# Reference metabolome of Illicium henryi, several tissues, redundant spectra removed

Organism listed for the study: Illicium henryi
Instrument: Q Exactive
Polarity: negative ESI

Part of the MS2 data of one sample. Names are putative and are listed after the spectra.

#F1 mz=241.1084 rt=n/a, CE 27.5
57.0345(100.0) C3H5O-
59.0138(26.9) C2H3O2-
69.0344(8.8) C4H5O-
94.0425(13.8) C6H6O-•
127.0766(50.9) C7H11O2-
137.0973(53.2) C9H13O-
153.1284(9.2) C10H17O-
179.1079(10.7) C11H15O2-
181.0718(8.0)
197.1185(85.6) C11H17O3-
241.1081(58.1) C12H17O5- (precursor)
#F2 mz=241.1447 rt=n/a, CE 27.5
59.0138(62.2) C2H3O2-
69.0345(5.1) C4H5O-
71.0138(7.1) C3H3O2-
73.0295(2.7) C3H5O2-
85.0658(7.0) C5H9O-
89.0243(5.0) C3H5O3-
97.0656(8.7) C6H9O-
101.0246(2.5) C4H5O3-
125.0973(6.8) C8H13O-
139.1130(7.1) C9H15O-
151.1129(11.4) C10H15O-
169.1233(14.4) C10H17O2-
179.1440(13.2) C12H19O-
181.0719(17.7)
197.1549(56.0) C12H21O2-
241.1448(100.0) C13H21O4- (precursor)
#F3 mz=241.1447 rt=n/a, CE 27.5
59.0139(15.9) C2H3O2-
71.0139(8.3) C3H3O2-
72.9933(5.4) C2HO3-
85.0295(2.0) C4H5O2-
89.0246(4.0) C3H5O3-
97.0658(1.6) C6H9O-
101.0244(3.9) C4H5O3-
111.0816(1.4) C7H11O-
125.0968(7.6) C8H13O-
137.0975(4.0) C9H13O-
139.1134(8.1) C9H15O-
151.1128(6.7) C10H15O-
153.1288(4.8) C10H17O-
165.1285(5.2) C11H17O-
167.1445(15.1) C11H19O-
177.1283(2.1) C12H17O-
179.1439(8.0) C12H19O-
181.0721(15.9)
195.1393(34.2) C12H19O2-
223.1337(1.9) C13H19O3-
241.1448(100.0) C13H21O4- (precursor)

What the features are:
F1 (241.1084): The ion is C12H17O5-. Confidence 1.00.
F2 (241.1447): The ion is C13H21O4-.
F3 (241.1447): The ion is C13H21O4-.
